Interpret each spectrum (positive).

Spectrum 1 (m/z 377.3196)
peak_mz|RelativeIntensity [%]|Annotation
55.0545|4|C4H7+
57.0701|16|C4H9+
69.0698|80|C5H9+
70.0732|4|
81.0698|14|C6H9+
83.0854|23|C6H11+
95.0853|8|C7H11+
107.0853|5|C8H11+
109.1010|7|C8H13+
121.1009|5|C9H13+
123.1165|4|C9H15+
125.1322|9|C9H17+
149.1322|5|C11H17+
155.0852|6|C12H11+
157.1009|34|C12H13+
159.1165|26|C12H15+
171.1165|8|C13H15+
183.1166|7|C14H15+
197.1322|7|C15H17+
199.1479|5|C15H19+
209.1319|4|C16H17+
211.1478|6|C16H19+
223.1476|4|C17H19+
251.1787|17|C19H23+
252.1855|9|
253.1944|9|C19H25+
293.2256|7|C22H29+ (C6H12 lost)
377.3190|100|precursor
Identity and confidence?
Composition C28H41+; not identified further. It comes off at 8.8 min.

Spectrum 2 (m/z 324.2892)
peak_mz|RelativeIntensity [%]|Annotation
57.0701|5|C4H9+
62.0602|100|C2H8NO+
67.0542|6|C5H7+
69.0698|6|C5H9+
81.0698|10|C6H9+
83.0853|5|C6H11+
95.0853|11|C7H11+
109.1010|7|C8H13+
284.2942|23|
306.2788|4|C20H36NO+ (H2O lost)
324.2886|22|precursor
Identity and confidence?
[M+H]+ of NAE 18:2, C20H37NO2. It comes off at 8.8 min.

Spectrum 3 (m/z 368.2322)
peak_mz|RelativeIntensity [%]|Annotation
69.0698|9|C5H9+
130.0648|85|C9H8N+
131.0683|5|
132.0806|5|
144.0804|23|
198.1273|100|C14H16N+
199.1307|9|
300.1698|32|C17H22N3O2+ (C5H8 lost)
312.1697|26|C18H22N3O2+ (C4H8 lost)
Best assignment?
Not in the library, but it fragments like Tryprostatin B (CC(C)=CCc1[nH]c2ccccc2c1CC1NC(=O)C2CCCN2C1=O) offset by +16.0313 = +CH4. Likely C22H29N3O2, observed as [M+H]+. The formula is firmer than the structure. It comes off at 8.8 min.

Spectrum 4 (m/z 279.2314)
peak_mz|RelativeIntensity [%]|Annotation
55.0544|6|C4H7+
67.0542|66|C5H7+
69.0698|12|C5H9+
81.0697|100|C6H9+
83.0853|10|C6H11+
93.0697|11|C7H9+
95.0853|100|C7H11+
97.1010|7|C7H13+
107.0854|11|C8H11+
109.1010|46|C8H13+
121.1009|11|C9H13+
123.1166|31|C9H15+
131.0854|6|C10H11+
133.1011|5|C10H13+
135.1165|11|C10H15+
137.1322|21|C10H17+
147.1163|6|C11H15+
149.0230|14|
149.1322|7|C11H17+
151.1478|7|C11H19+
159.1167|6|
163.1479|5|C12H19+
173.1322|10|
195.1376|7|C12H19O2+ (C6H12 lost)
209.1530|8|C13H21O2+ (C5H10 lost)
243.2101|5|C18H27+ (2 H2O lost)
261.2207|8|C18H29O+ (H2O lost)
279.2317|56|precursor
What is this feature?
Composition C18H31O2+; not identified further. It comes off at 8.8 min.

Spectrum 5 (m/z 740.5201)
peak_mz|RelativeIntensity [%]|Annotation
55.0544|6|C4H7+
67.0542|37|C5H7+
69.0698|13|C5H9+
79.0541|8|C6H7+
81.0697|48|C6H9+
83.0853|11|C6H11+
91.0541|5|C7H7+
93.0697|13|C7H9+
95.0853|38|C7H11+
97.1010|6|C7H13+
105.0697|5|C8H9+
107.0853|9|C8H11+
109.1010|19|C8H13+
119.0853|5|C9H11+
121.1009|10|C9H13+
123.1166|13|C9H15+
133.1008|7|C10H13+
135.1166|7|C10H15+
137.1322|6|C10H17+
147.1164|5|C11H15+
149.1321|4|C11H17+
161.1322|5|C12H17+
175.1478|4|C13H19+
263.2364|9|C18H31O+
306.2784|21|C20H36NO+
337.2730|8|C21H37O3+
599.5020|100|C39H67O4+
600.5051|29|
Best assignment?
[M+H]+ of PE 36:4, C41H74NO8P (rule-based lipid annotation). It comes off at 8.8 min.

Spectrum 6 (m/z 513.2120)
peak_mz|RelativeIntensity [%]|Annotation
60.0446|5|C2H6NO+
69.0699|4|C5H9+
120.0807|13|C8H10N+
131.0490|33|C9H7O+
138.0909|6|C8H12NO+
145.0757|20|C9H9N2+
207.0650|5|C11H11O4+
233.1078|6|C16H13N2+
253.0706|6|C13H9N4O2+
261.1018|34|C17H13N2O+
262.1078|6|
263.1174|7|C17H15N2O+
275.1173|100|C18H15N2O+
276.1201|10|
330.1229|11|C20H16N3O2+
372.3467|6|
477.1897|9|C29H25N4O3+ (2 H2O lost)
495.2017|52|C29H27N4O4+ (H2O lost)
496.2047|10|
Which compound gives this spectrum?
Likely formula C29H28N4O5 ([M+H]+, ion C29H29N4O5+). Class: Carboxylic acids and derivatives. It comes off at 8.8 min.

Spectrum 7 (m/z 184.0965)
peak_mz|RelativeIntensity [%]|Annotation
72.0807|2|C4H10N+
81.0697|5|C6H9+
93.0697|2|C7H9+ (C2H5NO3 lost)
97.0647|4|C6H9O+ (C3H5NO2 lost)
111.0802|2|C7H11O+ (C2H3NO2 lost)
114.9560|5|
115.9638|3|
116.9717|6|
117.9795|7|
121.0646|3|C8H9O+ (CH5NO2 lost)
121.1010|5|
124.0755|2|C7H10NO+ (C2H4O2 lost)
125.0595|28|C7H9O2+ (C2H5NO lost)
132.9666|5|
139.0751|37|C8H11O2+ (CH3NO lost)
139.9876|5|
140.9954|3|
141.0544|2|C7H9O3+ (C2H5N lost)
141.9831|6|
142.0495|8|C6H8NO3+ (C3H6 lost)
142.0860|5|C7H12NO2+ (C2H2O lost)
155.9823|3|
157.0856|6|C8H13O3+ (HCN lost)
161.9692|3|
166.0858|9|C9H12NO2+ (H2O lost)
167.0699|22|C9H11O3+ (NH3 lost)
167.1064|3|
184.0965|100|precursor
What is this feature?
Composition C9H14NO3+; not identified further. It comes off at 8.8 min.
Candidates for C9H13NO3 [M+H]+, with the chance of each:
- 3-Aipta, CC(=O)C1=C(O)C(C(C)C)NC1=O, p=0.10
- something else, p=0.90

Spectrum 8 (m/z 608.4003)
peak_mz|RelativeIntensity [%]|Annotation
58.0653|23|C3H8N+
69.0699|6|C5H9+
81.0698|7|C6H9+
86.0598|13|C4H8NO+
95.0854|7|C7H11+
100.1119|18|C6H14N+
114.0548|56|C5H8NO2+
157.0968|38|C7H13N2O2+
166.1224|5|C10H16NO+
175.1074|15|C7H15N2O3+
182.1173|5|C10H16NO2+
194.1172|100|C11H16NO2+
195.1205|5|
212.1277|12|C11H18NO3+
213.1596|19|C11H21N2O2+
224.1637|6|C13H22NO2+
255.1699|7|C13H23N2O3+
271.1647|15|C13H23N2O4+
277.2151|6|C18H29O2+
283.1647|7|C14H23N2O4+
340.2223|13|C17H30N3O4+
368.2545|14|C19H34N3O4+
453.3063|84|C23H41N4O5+
454.3096|9|
465.1315|8|
481.3008|79|C24H41N4O6+
482.3042|9|
608.4001|53|precursor
Annotation?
Likely formula C31H53N5O7 ([M+H]+, ion C31H54N5O7+). It comes off at 8.8 min.
Candidates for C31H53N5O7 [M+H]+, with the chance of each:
- CCC(C)C1NC(=O)C2CCCN2C(=O)C(C(C)CC)OC(=O)CCNC(=O)C(C)N(C)C(=O)C(C(C)CC)N(C)C1=O, p=0.07
- CCC(C)C1N=C(O)C2CCCN2C(=O)C(CC(C)C)OC(=O)CCN=C(O)C(C)N(C)C(=O)C(C(C)CC)N(C)C1=O, p=0.06
- something else, p=0.87

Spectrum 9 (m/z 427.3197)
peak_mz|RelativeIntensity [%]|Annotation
57.0701|20|C4H9+
69.0698|100|C5H9+
81.0698|36|C6H9+
83.0854|36|C6H11+
93.0697|11|C7H9+
95.0854|28|C7H11+
105.0697|13|C8H9+
107.0853|17|C8H11+
109.1010|22|C8H13+
119.0853|11|C9H11+
121.1010|15|C9H13+
123.1167|11|C9H15+
125.1323|12|C9H17+
135.1166|12|C10H15+
145.1010|11|C11H13+
147.1165|11|C11H15+
159.1165|11|C12H15+
161.1321|24|C12H17+
214.1069|22|
229.1585|12|C16H21O+
267.1738|11|C19H23O+
285.1841|11|C19H25O2+
349.2519|16|C25H33O+ (C3H10O2 lost)
367.2615|18|C25H35O2+ (C3H8O lost)
382.1541|23|
409.2790|22|
409.3201|12|
411.3247|16|
Which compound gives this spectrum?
Composition C28H43O3+; not identified further. Class: Steroids and steroid derivatives. It comes off at 8.8 min.
Candidates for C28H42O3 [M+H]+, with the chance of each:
- 5,8-Epidioxyergosta-6,9(11),22-trien-3-ol, CC(C)C(C)C=CC(C)C1CCC2C34C=CC5(CC(O)CCC5(C)C3=CCC12C)OO4, p=0.12
- something else, p=0.88

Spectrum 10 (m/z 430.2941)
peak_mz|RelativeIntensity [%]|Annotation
69.0698|18|C5H9+
81.0697|7|C6H9+
83.0853|5|
95.0853|4|C7H11+
107.0854|5|C8H11+
119.0853|5|C9H11+
161.1321|11|C12H17+
163.1478|7|C12H19+
170.1172|29|C9H16NO2+ from *c1c(O)c(C(C)CC)n(C)c1O
182.1172|28|C10H16NO2+
196.0962|8|C10H14NO3+ from *C(=O)c1c(O)c(C(C)CC)n(C)c1O
196.1330|6|C11H18NO2+
213.1632|6|C16H21+
214.1069|100|C10H16NO4+
215.1104|6|
217.1945|4|C16H25+
225.1632|6|C17H21+
243.1736|5|C17H23O+
316.2262|7|C20H30NO2+
340.2261|11|C22H30NO2+ (C4H10O2 lost)
358.2367|13|C22H32NO3+ from *C1C=CC2CC(C)CC(C)C2C1C(=O)c1c(O)c(C(C)CC)n(C)c1O
384.2891|5|C25H38NO2+ (CH2O2 lost)
388.2837|6|C24H38NO3+ (C2H2O lost)
394.2730|18|C26H36NO2+ (2 H2O lost)
411.3254|4|
412.2833|85|C26H38NO3+ (H2O lost)
413.2866|15|
430.2923|14|precursor
What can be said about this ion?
C26H39NO4, [M+H]+, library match (level 2). SMILES O=C(c1c(O)c(C(C)CC)n(C)c1O)C1C2C(C)CC(C)CC2C=CC1C1(C)OC1C. It comes off at 8.9 min.

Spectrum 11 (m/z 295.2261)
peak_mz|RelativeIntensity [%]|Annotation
55.0544|13|C4H7+
67.0542|34|C5H7+
69.0698|20|C5H9+
71.0854|50|C5H11+
79.0541|18|C6H7+
81.0697|37|C6H9+
83.0853|21|C6H11+
93.0697|35|C7H9+
95.0854|30|C7H11+
97.1010|23|C7H13+
99.0803|54|C6H11O+
105.0697|13|C8H9+
107.0853|29|C8H11+
109.1010|22|C8H13+
119.0853|14|C9H11+
121.1009|25|C9H13+
125.0958|21|C8H13O+
133.1009|20|C10H13+
135.1166|26|C10H15+
147.1165|15|C11H15+
149.1321|15|C11H17+
151.1114|44|C10H15O+
161.1321|26|C12H17+
163.1113|14|C11H15O+
179.1427|41|C12H19O+
189.1120|15|
277.2156|100|C18H29O2+ (H2O lost)
295.2255|25|precursor
What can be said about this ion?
Composition C18H31O3+; not identified further. May be an in-source fragment. It comes off at 8.9 min.

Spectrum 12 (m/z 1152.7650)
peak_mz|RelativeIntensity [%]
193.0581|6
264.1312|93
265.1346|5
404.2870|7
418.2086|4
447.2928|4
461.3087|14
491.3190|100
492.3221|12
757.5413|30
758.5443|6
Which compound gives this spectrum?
No confident match or formula. It comes off at 8.9 min.

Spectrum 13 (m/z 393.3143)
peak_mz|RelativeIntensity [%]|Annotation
57.0701|8|C4H9+
69.0698|43|C5H9+
81.0698|5|C6H9+
83.0854|13|C6H11+
95.0854|5|C7H11+
107.0853|3|C8H11+
109.1010|6|C8H13+
121.1010|3|C9H13+
123.1166|3|C9H15+
125.1322|4|C9H17+
145.1008|3|C11H13+
157.1008|4|C12H13+
173.0957|23|C12H13O+
182.1175|4|
183.1167|3|C14H15+
197.1322|3|C15H17+
211.1478|3|C16H19+
215.1424|3|C15H19O+
227.1423|3|C16H19O+
241.1583|3|C17H21O+
249.1632|4|C19H21+
251.1788|4|C19H23+
253.1586|3|C18H21O+
267.1738|8|C19H23O+
268.1816|44|C19H24O+•
269.1872|10|
375.3037|8|C28H39+ (H2O lost)
393.3142|100|precursor
What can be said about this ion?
Composition C28H41O+; not identified further. It comes off at 8.9 min.

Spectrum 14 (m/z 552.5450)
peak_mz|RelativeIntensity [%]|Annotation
113.0959|4|C7H13O+
170.1536|92|C10H20NO+
171.1571|5|
184.1693|14|C11H22NO+
366.3719|8|C24H48NO+
552.5458|100|precursor
What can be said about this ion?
Likely formula C34H69N3O2 ([M+H]+, ion C34H70N3O2+). It comes off at 8.9 min.
Candidates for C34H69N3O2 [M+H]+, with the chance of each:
- CCCCCCCCCCCCCCCCCCCC(=O)NCCCCNCCCNC(=O)CCCCCC (in silico), p=0.12
- something else, p=0.88

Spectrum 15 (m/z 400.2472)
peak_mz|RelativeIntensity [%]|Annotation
79.0541|8|C6H7+
81.0697|12|C6H9+
84.0443|13|C4H6NO+
93.0697|9|C7H9+
95.0854|9|C7H11+
105.0697|20|C8H9+
107.0854|17|C8H11+
109.1009|7|C8H13+
119.0853|9|C9H11+
121.1009|7|C9H13+
131.0853|8|C10H11+
133.1010|7|C10H13+
145.1009|31|C11H13+
152.0340|8|C7H6NO3+
152.0704|7|C8H10NO2+
159.1165|13|C12H15+
163.1478|6|C12H19+
178.0859|14|C10H12NO2+
182.0809|8|C9H12NO3+
188.0551|12|
196.0966|34|C10H14NO3+
200.0915|11|
201.1634|100|C15H21+
202.1667|10|
229.1946|7|
332.1848|7|C19H26NO4+ (C5H8 lost)
382.2346|18|
400.2446|36|precursor
Which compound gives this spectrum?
C24H33NO4, seen as [M+H]+. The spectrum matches Altersetin, C(=CC=CC)C1C=CC2CC(C)CCC2C1(C)C(O)=C1C(=O)C(C(C)O)N=C1O (MSI level 2). Alternative with the same formula: CC=CC=CC1C=CC2CC(C)CCC2C1(C)C(=O)c1c(O)[nH]c(C(C)O)c1O. It comes off at 8.9 min.

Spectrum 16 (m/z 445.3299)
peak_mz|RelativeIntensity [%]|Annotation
57.0701|21|C4H9+
67.0542|10|C5H7+
69.0699|100|C5H9+
81.0698|25|C6H9+
83.0854|34|C6H11+
89.0595|10|
93.0698|15|C7H9+
95.0854|27|C7H11+
105.0696|11|C8H9+
107.0854|18|C8H11+
109.1010|14|C8H13+
119.0854|10|C9H11+
121.1009|13|C9H13+
125.1323|12|C9H17+
131.0853|13|C10H11+
133.1010|15|C10H13+
135.1166|10|C10H15+
145.1010|19|C11H13+
147.1167|11|C11H15+
159.1166|10|C12H15+
161.1321|13|C12H17+
214.1069|11|
239.1788|11|C18H23+
285.1847|11|C19H25O2+
343.2624|95|C23H35O2+
344.2657|16|
393.3144|20|
427.3237|11|
Annotation?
Likely formula C28H44O4 ([M+H]+, ion C28H45O4+). It comes off at 8.9 min.

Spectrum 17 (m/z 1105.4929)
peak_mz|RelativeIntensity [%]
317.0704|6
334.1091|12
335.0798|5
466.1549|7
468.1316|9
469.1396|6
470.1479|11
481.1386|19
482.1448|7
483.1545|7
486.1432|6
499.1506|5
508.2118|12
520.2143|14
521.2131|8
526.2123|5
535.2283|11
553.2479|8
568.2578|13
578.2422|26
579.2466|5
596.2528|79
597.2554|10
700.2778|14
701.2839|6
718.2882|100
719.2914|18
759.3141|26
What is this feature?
Unassigned. It comes off at 8.9 min.

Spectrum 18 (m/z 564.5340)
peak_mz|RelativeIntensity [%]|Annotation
62.0602|39|C2H8NO+
182.1537|17|C11H20NO+
282.2786|47|C18H36NO+
283.2849|4|
300.2891|13|C18H38NO2+
308.2941|100|C20H38NO+
309.3002|10|
326.3046|29|C20H40NO2+
What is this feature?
Likely formula C36H69NO3 ([M+H]+, ion C36H70NO3+). Class: Fatty Acyls. It comes off at 8.9 min.
Candidates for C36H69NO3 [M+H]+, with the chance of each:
- N-hexadecanoyl-N-(2-hydroxyethyl)octadec-9-enamide, CCCCCCCCC=CCCCCCCCC(=O)N(CCO)C(=O)CCCCCCCCCCCCCCC, p=0.19
- CCCCCCCCC=CCCCCCCCC(=O)NCCOC(=O)CCCCCCCCCCCCCCC (in silico), p=0.10
- CCCCCCCCC=CCCCCCCCC(=O)OCCNC(=O)CCCCCCCCCCCCCCC (in silico), p=0.07
- something else, p=0.64

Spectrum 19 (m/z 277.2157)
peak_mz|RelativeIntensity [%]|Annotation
55.0544|7|C4H7+
67.0542|16|C5H7+
69.0699|8|C5H9+
71.0855|15|C5H11+
79.0541|15|C6H7+
81.0698|21|C6H9+
83.0854|8|C6H11+
91.0540|6|C7H7+
93.0697|35|C7H9+
95.0854|17|C7H11+
99.0803|14|C6H11O+
105.0697|9|C8H9+
107.0854|23|C8H11+
109.1010|10|C8H13+
119.0854|8|C9H11+
121.1010|19|C9H13+
133.1010|10|C10H13+
135.1166|24|C10H15+
147.1165|10|C11H15+
149.1322|15|C11H17+
151.1114|9|C10H15O+
161.1322|11|C12H17+
163.1115|11|C11H15O+
163.1479|7|C12H19+
179.1427|6|C12H19O+ (C6H10O lost)
235.1691|9|C15H23O2+ (C3H6 lost)
259.2053|11|C18H27O+ (H2O lost)
277.2158|100|precursor
What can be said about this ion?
Composition C18H29O2+; not identified further. It comes off at 9.0 min.

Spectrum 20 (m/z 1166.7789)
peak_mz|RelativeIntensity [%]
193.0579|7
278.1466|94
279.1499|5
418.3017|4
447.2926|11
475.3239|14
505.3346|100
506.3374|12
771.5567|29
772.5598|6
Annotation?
No confident match or formula. It comes off at 9.0 min.

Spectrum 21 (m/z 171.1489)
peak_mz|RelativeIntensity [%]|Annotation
55.0545|7|C4H7+
69.0698|2|C5H9+
72.0443|30|C3H6NO+ (C6H13N lost)
81.0699|2|C6H9+ (C3H10N2O lost)
83.0854|11|C6H11+ (C3H8N2O lost)
84.0443|11|C4H6NO+ (C5H13N lost)
89.0708|55|C3H9N2O+ (C6H10 lost)
97.1010|7|C7H13+ (C2H6N2O lost)
100.1119|6|C6H14N+ (C3H5NO lost)
107.0854|2|C8H11+ (CH8N2O lost)
125.0958|3|C8H13O+ (CH6N2 lost)
130.0496|8|
153.0907|2|
171.1488|100|precursor
Which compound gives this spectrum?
Likely formula C9H18N2O ([M+H]+, ion C9H19N2O+). It comes off at 9.0 min.
Candidates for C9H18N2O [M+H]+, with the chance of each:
- 3-Cyclohexyl-1,1-dimethylurea, CN(C)C(=O)NC1CCCCC1, p=0.14
- something else, p=0.86

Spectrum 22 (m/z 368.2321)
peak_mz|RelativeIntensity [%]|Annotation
69.0699|9|C5H9+
130.0649|88|C9H8N+
131.0684|5|
132.0806|5|
144.0805|22|
198.1274|100|C14H16N+
199.1309|9|
300.1699|32|C17H22N3O2+ (C5H8 lost)
312.1699|26|C18H22N3O2+ (C4H8 lost)
326.3408|10|
Which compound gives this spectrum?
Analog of Tryprostatin B (CC(C)=CCc1[nH]c2ccccc2c1CC1NC(=O)C2CCCN2C1=O); mass difference +16.0313, +CH4. Ion C22H30N3O2+, neutral C22H29N3O2. The link is tentative. It comes off at 9.0 min.

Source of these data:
Species named by the depositors: Alternaria
Mass spectrometer: Q Exactive
Method: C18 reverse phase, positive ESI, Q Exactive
Time: 3 weeks
Extract: ethyl acetate
Material: fungal culture extract
Project: Chemical and Genetic Fungal Diversity
